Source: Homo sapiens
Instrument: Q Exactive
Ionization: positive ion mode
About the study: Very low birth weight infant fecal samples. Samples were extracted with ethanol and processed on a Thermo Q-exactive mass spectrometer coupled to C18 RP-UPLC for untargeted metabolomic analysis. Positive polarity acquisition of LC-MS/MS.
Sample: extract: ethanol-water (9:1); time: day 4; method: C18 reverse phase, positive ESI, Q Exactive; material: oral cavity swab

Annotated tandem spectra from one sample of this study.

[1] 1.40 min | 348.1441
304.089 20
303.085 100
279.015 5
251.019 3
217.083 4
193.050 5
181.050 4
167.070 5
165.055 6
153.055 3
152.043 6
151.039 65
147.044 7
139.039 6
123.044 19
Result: Ion formula C18H22NO6+; adduct and structure open. Class: Flavonoids.

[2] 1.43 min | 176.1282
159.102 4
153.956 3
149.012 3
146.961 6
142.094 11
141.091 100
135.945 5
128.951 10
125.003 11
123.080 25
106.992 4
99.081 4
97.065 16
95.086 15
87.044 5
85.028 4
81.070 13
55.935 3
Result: Fragment formulas: 141.091 C8H13O2+, 123.080 C8H11O+, 97.065 C6H9O+, 95.086 C7H11+, 87.044 C4H7O2+, 81.070 C6H9+. C8H18NO3+; most likely C8H14O3 as [M+NH4]+. No structure assigned.
Structure candidates for C8H14O3 [M+NH4]+, most likely first: 5-ethyl-5-[(1R)-1-hydroxyethyl]oxolan-2-one, CCC1(C(C)O)CCC(=O)O1: 5% | 4-ethyl-5-oxohexanoic acid, CCC(CCC(=O)O)C(C)=O: 5% | 6-(1-hydroxyethyl)-5-methyloxan-2-one, CC(O)C1OC(=O)CCC1C: 4% | something else: 86%

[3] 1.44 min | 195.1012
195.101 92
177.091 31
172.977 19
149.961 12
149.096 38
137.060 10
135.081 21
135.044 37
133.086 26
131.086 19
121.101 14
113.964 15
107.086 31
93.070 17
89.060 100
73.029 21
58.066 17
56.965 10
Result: Peaks explained: 177.091 C11H13O2+, 149.096 C10H13O+, 135.044 C8H7O2+, 107.086 C8H11+. Ion formula C11H15O3+; adduct and structure open.

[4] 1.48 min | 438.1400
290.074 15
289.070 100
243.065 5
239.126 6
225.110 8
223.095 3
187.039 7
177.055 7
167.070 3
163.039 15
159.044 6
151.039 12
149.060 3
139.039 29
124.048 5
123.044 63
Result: Fragments: 289.070 C15H13O6+, 139.039 C7H7O3+, 123.044 C7H7O2+. C20H24NO10+; most likely C20H20O10 as [M+NH4]+. No structure assigned. Class: Flavonoids.

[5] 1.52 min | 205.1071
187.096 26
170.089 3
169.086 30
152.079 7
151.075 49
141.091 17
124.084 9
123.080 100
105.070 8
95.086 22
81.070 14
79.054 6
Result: Main product ions: 187.096 C9H15O4+, 169.086 C9H13O3+, 151.075 C9H11O2+, 123.080 C8H11O+. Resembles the [M+H]+ spectrum of Hydroxysebacic acid (O=C(O)CCCCCCC(O)CC(=O)O, m/z 219.1227); the precursor differs by -CH2. Formula C9H16O5, [M+H]+. The link is tentative.

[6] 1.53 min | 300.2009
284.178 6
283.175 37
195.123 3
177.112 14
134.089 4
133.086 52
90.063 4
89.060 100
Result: Main product ions: 283.175 C12H27O7+, 133.086 C6H13O3+, 89.060 C4H9O2+. Best structure, with high confidence: Hexaethylene glycol, OCCOCCOCCOCCOCCOCCO (C12H26O7, [M+NH4]+). Class: Organooxygen compounds.
Structure candidates for C12H26O7 [M+NH4]+, most likely first: Hexaethylene glycol, OCCOCCOCCOCCOCCOCCO: 94% | something else: 6%

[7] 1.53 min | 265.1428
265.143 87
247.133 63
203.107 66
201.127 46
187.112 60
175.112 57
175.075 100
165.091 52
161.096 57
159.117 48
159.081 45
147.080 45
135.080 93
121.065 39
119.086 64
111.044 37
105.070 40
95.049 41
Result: Peaks explained: 203.107 C13H15O2+, 175.075 C11H11O2+, 135.080 C9H11O+, 119.086 C9H11+. Ion formula C15H21O4+; adduct and structure open.

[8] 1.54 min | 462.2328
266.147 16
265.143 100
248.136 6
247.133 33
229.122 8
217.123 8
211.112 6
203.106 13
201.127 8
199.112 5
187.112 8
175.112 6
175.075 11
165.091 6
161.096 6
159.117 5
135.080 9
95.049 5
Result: Fragments: 265.143 C15H21O4+, 247.133 C15H19O3+. C21H36NO10+; most likely C21H32O10 as [M+NH4]+. No structure assigned. Class: Prenol lipids.
Structure candidates for C21H32O10 [M+NH4]+, most likely first: dihydrophaseic acid 4-O-glucoside, CC(C=CC1(O)C2(C)COC1(C)CC(OC1OC(CO)C(O)C(O)C1O)C2)=CC(=O)O: 28% | CC1C2(OC3OC(CO)C(O)C(O)C3O)CC34CC(=O)OC3(CC(O)C4C)C1(C)CO2: 5% | something else: 67%

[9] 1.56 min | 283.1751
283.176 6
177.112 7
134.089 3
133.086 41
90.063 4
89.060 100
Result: Main product ions: 177.112 C8H17O4+, 133.086 C6H13O3+, 89.060 C4H9O2+. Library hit: Hexaethylene glycol; C12H26O7; [M+H]+; OCCOCCOCCOCCOCCOCCO. Class: Organooxygen compounds. Co-elutes with 6, which gives this ion as a fragment: possibly formed in the source.

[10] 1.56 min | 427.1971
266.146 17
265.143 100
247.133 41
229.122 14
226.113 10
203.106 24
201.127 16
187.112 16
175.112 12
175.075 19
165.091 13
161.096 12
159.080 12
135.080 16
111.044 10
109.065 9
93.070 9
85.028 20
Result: C21H31O9+; most likely C21H30O9 as [M+H]+. No structure assigned.

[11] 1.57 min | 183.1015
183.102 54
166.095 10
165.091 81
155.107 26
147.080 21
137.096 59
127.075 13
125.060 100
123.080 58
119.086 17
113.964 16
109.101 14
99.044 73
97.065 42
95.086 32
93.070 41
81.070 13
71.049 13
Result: Assigned ions: 165.091 C10H13O2+, 125.060 C7H9O2+, 99.044 C5H7O2+. Ion formula C10H15O3+; adduct and structure open.

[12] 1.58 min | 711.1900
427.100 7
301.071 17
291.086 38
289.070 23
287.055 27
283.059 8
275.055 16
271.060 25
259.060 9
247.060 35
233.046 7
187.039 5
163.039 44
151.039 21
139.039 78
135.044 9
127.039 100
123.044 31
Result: Main product ions: 139.039 C7H7O3+, 127.039 C6H7O3+. C35H35O16+; most likely C35H34O16 as [M+H]+. No structure assigned. Class: Flavonoids.
Structure candidates for C35H34O16 [M+H]+, most likely first: Oc1cc(O)c2c(c1)OC(c1ccc(O)c(O)c1)C(OC1OCC(O)C(O)C1O)C2c1c(O)cc(O)c2c1OC(c1ccc(O)c(O)c1)C(O)C2 (in silico): 16% | Oc1cc(O)c2c(c1)OC(c1ccc(O)c(O)c1)C(O)C2c1c(OC2OCC(O)C(O)C2O)cc(O)c2c1OC(c1ccc(O)c(O)c1)C(O)C2: 6% | something else: 78%

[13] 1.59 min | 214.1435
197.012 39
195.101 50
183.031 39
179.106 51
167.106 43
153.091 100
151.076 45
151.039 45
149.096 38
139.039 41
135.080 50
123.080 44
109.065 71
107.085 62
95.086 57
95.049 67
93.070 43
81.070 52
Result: Assigned ions: 153.091 C9H13O2+, 109.065 C7H9O+, 107.085 C8H11+, 95.049 C6H7O+. Ion formula C11H20NO3+; adduct and structure open.

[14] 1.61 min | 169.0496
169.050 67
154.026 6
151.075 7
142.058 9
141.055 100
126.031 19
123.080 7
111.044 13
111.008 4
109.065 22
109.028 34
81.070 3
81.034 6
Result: Fragment formulas: 141.055 C7H9O3+, 111.044 C6H7O2+, 109.028 C6H5O2+, 81.034 C5H5O+. Ion formula C8H9O4+; adduct and structure open.

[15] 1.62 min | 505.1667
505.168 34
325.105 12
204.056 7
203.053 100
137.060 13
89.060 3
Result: Main product ions: 203.053 C6H12NaO6+, 137.060 C8H9O2+. Level 3: C23H30O11 | [M+Na]+ | Hovetrichoside A or isomer | COc1cc(C(CO)C(OC2OC(CO)C(O)C(O)C2O)c2ccc(O)c(OC)c2)ccc1O. Class: Phenylpropanoids and polyketides > Stilbenes.

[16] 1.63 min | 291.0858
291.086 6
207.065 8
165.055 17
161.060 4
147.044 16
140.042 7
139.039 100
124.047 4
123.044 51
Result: Main product ions: 139.039 C7H7O3+, 123.044 C7H7O2+. epicatechin, C15H14O6, [M+H]+, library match (level 2). SMILES Oc1cc(O)c2c(c1)OC(c1ccc(O)c(O)c1)C(O)C2 The isomer 3`,4,4`,5,7-Pentahydroxyflavan (Oc1cc(O)c2c(c1)OC(c1ccc(O)c(O)c1)CC2O) fits about as well. Class: Phenylpropanoids and polyketides / Flavonoids. May be an in-source fragment of 12.

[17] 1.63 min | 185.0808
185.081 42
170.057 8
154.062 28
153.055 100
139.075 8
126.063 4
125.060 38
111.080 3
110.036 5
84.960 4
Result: The precursor loses CH4O (methanol) to 153.055. 3,4,5-Trimethoxyphenol, C9H12O4, [M+H]+, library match (level 2). SMILES COc1cc(O)cc(OC)c1OC. Belongs to Benzenoids / Phenols.

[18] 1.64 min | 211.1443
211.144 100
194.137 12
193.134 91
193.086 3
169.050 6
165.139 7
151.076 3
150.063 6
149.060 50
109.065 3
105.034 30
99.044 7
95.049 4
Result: C11H19N2O2+; most likely C11H18N2O2 as [M+H]+. No structure assigned.
Structure candidates for C11H18N2O2 [M+H]+, most likely first: 8-(1H-imidazol-5-yl)octanoic acid, O=C(O)CCCCCCCc1cnc[nH]1: 38% | something else: 62%

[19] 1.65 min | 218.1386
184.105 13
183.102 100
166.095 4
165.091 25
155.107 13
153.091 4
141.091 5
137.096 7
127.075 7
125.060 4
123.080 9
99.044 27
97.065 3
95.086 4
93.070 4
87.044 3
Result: Main product ions: 183.102 C10H15O3+, 165.091 C10H13O2+, 155.107 C9H15O2+, 137.096 C9H13O+, 123.080 C8H11O+, 99.044 C5H7O2+. C10H20NO4+; most likely C10H16O4 as [M+NH4]+. No structure assigned.
Structure candidates for C10H16O4 [M+NH4]+, most likely first: 6,9-dioxo-decanoic acid, CC(=O)CCC(=O)CCCCC(=O)O: 18% | something else: 82%

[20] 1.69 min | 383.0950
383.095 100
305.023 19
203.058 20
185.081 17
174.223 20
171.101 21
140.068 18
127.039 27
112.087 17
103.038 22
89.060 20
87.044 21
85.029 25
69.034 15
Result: C15H20NaO10+; most likely C15H20O10 as [M+Na]+. No structure assigned. Another ion of the same compound would help confirm this.
